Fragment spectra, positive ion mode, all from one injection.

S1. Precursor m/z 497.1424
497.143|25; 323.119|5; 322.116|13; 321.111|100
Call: C24H26NaO10+; most likely C24H26O10 as [M+Na]+. No structure assigned. This ion alone may not settle the call. RT 173 s.

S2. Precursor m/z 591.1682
591.169|100 "C26H32NaO14+ precursor"; 416.140|6; 415.135|23 "C20H24NaO8+"; 362.078|7; 361.075|44; 358.065|6; 313.078|4 "C10H17O11+"; 304.069|2; 279.059|2 "C15H12NaO4+"; 270.051|6; 254.086|3; 253.084|15; 217.031|10; 204.086|2; 199.019|11 "C6H8NaO6+"; 186.045|2; 185.043|19; 145.045|5; 141.021|3
Call: C26H32NaO14+; most likely C26H32O14 as [M+Na]+. No structure assigned. RT 186 s.

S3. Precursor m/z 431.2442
431.244|100 "C25H35O6+ precursor"; 273.220|4 "C19H29O+"; 256.216|7; 255.212|58 "C19H27+"; 161.131|7 "C12H17+"; 159.117|4 "C12H15+"; 147.117|6 "C11H15+"; 135.115|3 "C10H15+"
Call: The ion is C25H35O6+. RT 207 s.
Chance of each structure for C25H38O8 [M+H-2H2O]+: Androsterone glucuronide, CC12CCC3C(CCC4CC(OC5OC(C(=O)O)C(O)C(O)C5O)CCC43C)C1CCC2=O: 30% | other: 70%

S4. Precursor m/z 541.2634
519.054|4; 484.112|5; 424.787|5; 413.054|4; 392.213|5; 366.245|15; 365.233|96 "C21H33O5+"; 365.175|7 "C16H29O9+"; 348.229|27; 347.223|100 "C21H31O4+"; 345.171|6; 334.272|4; 331.217|6; 330.215|11; 329.213|47 "C21H29O3+"; 319.197|4; 318.217|5; 312.207|8; 311.235|5 "C22H31O+"; 311.193|14; 311.100|4; 301.212|5 "C20H29O2+"; 299.190|5; 287.167|7; 271.231|7; 271.202|15 "C19H27O+"; 243.176|5; 238.959|5; 234.058|5; 212.150|7; 195.080|5 "C14H11O+"; 194.167|7; 159.026|6; 149.127|5; 149.054|4; 141.018|5 "C6H5O4+"
Call: C27H41O11+; most likely C27H40O11 as [M+H]+. No structure assigned. RT 184 s.
Chance of each structure for C27H40O11 [M+H]+: CC12CCC(OC3OC(C(=O)O)C(O)C(O)C3O)CC1CCC1C2C(=O)CC2(C)C1CCC2(O)C(=O)CO: 39% | CC12CCC(O)CC1CCC1C2C(=O)CC2(C)C1CCC2(O)C(=O)COC1OC(C(=O)O)C(O)C(O)C1O: 25% | other: 36%

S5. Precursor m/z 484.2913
484.293|24 "C25H42NO8+ precursor"; 449.256|6 "C25H37O7+ (H2O + NH3 lost)"; 441.300|5; 432.242|4; 431.244|6 "C25H35O6+ (2 H2O + NH3 lost)"; 427.200|4; 425.004|4; 409.033|4; 340.086|4; 309.209|7; 308.252|5; 307.194|7; 294.205|5 "C17H28NO3+"; 293.242|4; 292.225|5 "C18H30NO2+"; 291.228|20 "C19H31O2+"; 289.093|5 "C12H17O8+"; 274.222|4; 273.223|61; 271.168|4; 269.229|5; 268.049|5; 255.211|100 "C19H27+"; 229.133|5; 227.170|5; 159.014|5 "C2H7O8+"; 141.018|4 "C6H5O4+"; 125.018|4
Call: The ion is C25H42NO8+. RT 207 s.

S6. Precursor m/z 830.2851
430.118|6; 429.116|85 "C22H21O9+"; 426.108|28; 425.165|19; 424.162|88; 338.093|9; 259.081|5 "C11H15O7+"; 253.084|31 "C16H13O3+"; 250.075|10; 248.128|20 "C14H18NO3+"; 232.104|16; 231.101|100 "C14H15O3+"; 185.095|32 "C13H13O+"
Call: C40H48NO18+; most likely C20H22O9 as [2M+NH4]+. No structure assigned. This ion alone may not settle the call. RT 191 s.

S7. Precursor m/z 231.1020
231.103|23 "C14H15O3+ precursor"; 186.100|13; 185.096|100 "C13H13O+ (CH2O2 lost)"
Call: C14H15O3+; most likely C14H14O3 as [M+H]+. No structure assigned. Likely class: Naphthalenes. RT 217 s.

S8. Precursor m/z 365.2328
349.122|8; 348.214|9; 347.222|100 "C21H31O4+ (H2O lost)"; 335.219|7 "C20H31O4+ (CH2O lost)"; 330.217|22; 329.209|80 "C21H29O3+ (2 H2O lost)"; 318.206|10; 317.210|17 "C20H29O3+ (CH4O2 lost)"; 317.156|8; 312.209|7; 311.209|28; 307.127|7; 301.213|14 "C20H29O2+ (CH2O2 + H2O lost)"; 296.149|7; 294.141|8; 285.084|7; 281.078|8; 271.208|13; 257.113|8; 251.165|8 "C15H23O3+"; 233.135|11 "C11H21O5+"; 229.010|8; 227.145|14; 225.173|17; 224.131|7; 223.875|9; 202.131|8; 191.158|8; 187.108|11; 175.112|7 "C12H15O+"; 151.147|8 "C11H19+"; 149.129|10; 141.073|8; 121.064|7 "C8H9O+"; 119.083|7; 101.058|6 "C5H9O2+"
Call: The ion is C21H33O5+. RT 180 s.
Chance of each structure for C21H32O5 [M+H]+: Tetrahydrocortisone, CC12CCC(O)CC1CCC1C2C(=O)CC2(C)C1CCC2(O)C(=O)CO: 10% | other: 90%

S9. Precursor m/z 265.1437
265.143|15 "C15H21O4+ precursor"; 248.140|6; 247.130|17 "C15H19O3+ (H2O lost)"; 229.123|5 "C15H17O2+ (2 H2O lost)"; 219.138|9; 152.077|12; 151.074|100 "C9H11O2+"
Call: Level 3: C15H20O4 | [M+H]+ | Gamma-CEHC or isomer | Cc1c(O)cc2c(c1C)OC(C)(CCC(=O)O)CC2. RT 172 s.

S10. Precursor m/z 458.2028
458.201|28 "C21H32NO10+ precursor"; 266.146|20; 265.143|100 "C15H21O4+"; 248.134|8; 247.134|43 "C15H19O3+"; 175.076|6 "C11H11O2+"; 151.073|84 "C9H11O2+"; 141.016|13 "C6H5O4+"
Call: C21H32NO10+; most likely C21H28O10 as [M+NH4]+. No structure assigned. RT 172 s.
Chance of each structure for C21H28O10 [M+NH4]+: gamma-CEHC glucuronide, Cc1c(OC2OC(C(=O)O)C(O)C(O)C2O)cc2c(c1C)OC(C)(CCC(=O)O)CC2: 45% | other: 55%

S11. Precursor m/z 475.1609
473.231|13; 300.130|17; 299.129|100 "C18H19O4+"; 282.124|8; 281.118|49 "C18H17O3+"; 264.110|4; 263.106|13 "C18H15O2+"; 253.121|5 "C17H17O2+"; 133.062|25; 107.045|4
Call: C24H27O10+; most likely C24H26O10 as [M+H]+. No structure assigned. RT 173 s.
Chance of each structure for C24H26O10 [M+H]+: Enterolactone 3''-glucuronide, O=C1OCC(Cc2cccc(OC3OC(C(=O)O)C(O)C(O)C3O)c2)C1Cc1cccc(O)c1: 36% | Enterolactone 3'-glucuronide, O=C1OCC(Cc2cccc(O)c2)C1Cc1cccc(OC2OC(C(=O)O)C(O)C(O)C2O)c1: 32% | other: 32%

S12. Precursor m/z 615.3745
579.355|14 "C32H51O9+ (2 H2O lost)"; 562.345|7; 561.332|8; 543.339|4; 440.348|5; 424.837|4; 422.330|7; 421.330|18 "C26H45O4+"; 404.327|24; 403.319|35 "C26H43O3+"; 386.316|31; 385.311|100 "C26H41O2+"; 368.307|9; 367.297|16; 352.953|5; 350.296|9; 349.285|11; 329.252|4; 323.277|11; 287.118|5; 254.198|5; 253.200|12; 249.173|5; 240.186|6; 227.179|5 "C17H23+"; 199.149|7 "C15H19+"; 179.175|5; 165.126|4 "C11H17O+"; 147.118|5
Call: C32H55O11+; most likely C32H54O11 as [M+H]+. No structure assigned. RT 202 s.

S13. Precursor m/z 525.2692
507.251|23; 471.236|11 "C27H35O7+ (3 H2O lost)"; 460.243|19; 447.240|9 "C25H35O7+ (C2H6O3 lost)"; 439.052|7; 425.046|8; 371.083|7; 367.259|8 "C25H35O2+"; 351.255|9; 351.214|8 "C20H31O5+"; 350.241|12; 350.215|7; 350.167|13; 349.235|40 "C21H33O4+"; 332.235|22; 331.226|100 "C21H31O3+"; 314.222|21; 313.217|88 "C21H29O2+"; 311.161|7; 302.220|13; 301.215|15 "C20H29O2+"; 297.218|16 "C21H29O+"; 295.213|11 "C14H31O6+"; 295.192|9 "C17H27O4+"; 289.103|7 "C16H17O5+"; 283.200|14; 278.197|7; 270.224|8; 267.211|10 "C20H27+"; 255.216|7; 253.198|10; 251.179|7 "C19H23+"; 250.123|8; 187.108|10; 175.070|8; 119.080|8
Call: The ion is C27H41O10+. RT 175 s.
Chance of each structure: Cortolone-3-glucuronide, CC12CC(OC3OC(C(=O)O)C(O)C(O)C3O)CCC1CCC1C2C(=O)CC2(C)C1CCC2(O)C(O)CO as [M+H-H2O]+: 30% | CC12CC(=O)C3C(CCC4CC(O)CCC43C)C1CCC2C(=O)COC1OC(C(=O)O)C(O)C(O)C1O as [M+H]+: 15% | CC12CCC(OC3OC(C(=O)O)C(O)C(O)C3O)CC1CCC1C2C(=O)CC2(C)C1CCC2(O)C(O)CO as [M+H-H2O]+: 9% | CC12CCC(O)CC1CCC1C2C(O)CC2(C)C1CCC2(O)C(=O)COC1OC(C(=O)O)C(O)C(O)C1O as [M+H-H2O]+: 7% | other: 39%

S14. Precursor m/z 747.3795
730.357|4; 715.370|4; 704.186|4; 686.087|5; 672.182|5; 646.970|5; 585.327|5 "C30H49O11+"; 541.567|5; 533.177|6; 476.989|5; 401.121|5 "C21H21O8+"; 393.292|6; 392.235|8; 391.284|18 "C24H39O4+"; 375.280|7; 374.279|28; 373.274|90 "C24H37O3+"; 357.267|4; 356.271|27; 355.265|100 "C24H35O2+"; 340.117|8; 339.104|6; 338.241|4; 338.113|4; 337.243|5; 337.104|4 "C20H17O5+"; 279.096|4; 246.170|5; 245.187|5 "C17H25O+"; 231.145|5; 227.144|5 "C16H19O+"; 213.087|5; 199.149|5 "C15H19+"; 163.055|5; 141.020|4; 123.121|4
Call: C36H59O16+; most likely C36H58O16 as [M+H]+. No structure assigned. RT 194 s.
Chance of each structure for C36H58O16 [M+H]+: CC(CCC(=O)O)C1CCC2C3C(O)CC4CC(OC5OC(C(=O)O)C(OC6OC(CO)C(O)C(O)C6O)C(O)C5O)CCC4(C)C3CC(O)C12C (in silico): 9% | CC(CCC(=O)O)C1CCC2C3C(O)CC4CC(OC5OC(C(=O)O)C(O)C(OC6OC(CO)C(O)C(O)C6O)C5O)CCC4(C)C3CC(O)C12C (in silico): 7% | other: 84%

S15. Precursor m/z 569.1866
321.084|10; 233.107|4; 232.107|13; 231.102|100 "C14H15O3+"; 185.095|33 "C13H13O+"; 177.040|5 "C6H9O6+"; 163.059|25 "C6H11O5+"; 159.028|10 "C6H7O5+"; 145.047|12 "C6H9O4+"; 141.016|24 "C6H5O4+"; 127.037|7 "C6H7O3+"; 85.024|4
Call: C26H33O14+; most likely C26H32O14 as [M+H]+. No structure assigned. RT 187 s.

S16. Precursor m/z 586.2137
586.215|7 "C26H36NO14+ precursor"; 558.023|10; 539.103|4; 468.223|6 "C23H34NO9+"; 417.046|5; 415.133|18; 412.196|5 "C20H30NO8+"; 394.678|5; 385.094|5 "C13H21O13+"; 367.021|7; 361.078|5; 356.153|5 "C13H26NO10+"; 356.115|16 "C12H22NO11+"; 355.265|5; 339.093|10; 321.080|20 "C12H17O10+"; 321.050|5; 304.075|5; 233.106|6; 232.106|9; 231.140|5; 231.102|100 "C14H15O3+"; 217.038|8; 203.035|4; 186.106|7; 185.094|21 "C13H13O+"; 185.035|6; 177.041|18; 164.104|5; 163.058|50 "C6H11O5+"; 160.024|4 "C5H6NO5+"; 159.028|19 "C6H7O5+"; 145.048|30 "C6H9O4+"; 141.015|43; 127.039|6 "C6H7O3+"; 85.023|12
Call: C26H36NO14+; most likely C26H32O14 as [M+NH4]+. No structure assigned. RT 187 s.

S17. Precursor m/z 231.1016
231.101|30 "C14H15O3+ precursor"; 186.098|15; 185.095|100 "C13H13O+ (CH2O2 lost)"; 170.071|5
Call: The ion is C14H15O3+. RT 191 s.

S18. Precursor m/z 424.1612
403.074|7; 390.127|11; 389.125|85 "C20H21O8+ (H2O + NH3 lost)"; 385.063|14; 371.113|16 "C20H19O7+ (2 H2O + NH3 lost)"; 353.102|8 "C20H17O6+ (H9NO3 lost)"; 343.122|9; 329.074|5; 327.117|4; 325.107|18 "C19H17O5+ (CH9NO4 lost)"; 309.109|7 "C19H17O4+"; 307.095|19 "C19H15O4+"; 297.117|6 "C11H21O9+"; 281.115|6 "C18H17O3+"; 279.103|9 "C18H15O3+"; 253.093|4; 239.100|5; 235.112|5 "C17H15O+"; 231.112|5; 228.111|5; 227.105|25 "C15H15O2+"; 226.090|4 "C7H16NO7+"; 225.090|48 "C15H13O2+"; 209.091|5; 197.097|5 "C14H13O+"; 186.099|11; 185.095|100 "C13H13O+"; 184.085|6; 145.012|8 "C5H5O5+"
Call: C20H26NO9+; most likely C20H22O9 as [M+NH4]+. No structure assigned. RT 189 s.
Chance of each structure for C20H22O9 [M+NH4]+: Naproxen Glucuronide, COc1ccc2cc(C(C)C(=O)OC3OC(C(=O)O)C(O)C(O)C3O)ccc2c1: 55% | COc1ccc2cc(C(C)C(=O)OC3C(C(=O)O)OC(O)C(O)C3O)ccc2c1: 4% | other: 41%

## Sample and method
Organism or sample type: Homo sapiens
MS platform: maXis
Study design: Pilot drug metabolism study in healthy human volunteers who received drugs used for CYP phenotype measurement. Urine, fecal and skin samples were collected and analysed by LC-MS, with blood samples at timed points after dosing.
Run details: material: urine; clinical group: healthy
Title: DrugMetabolism
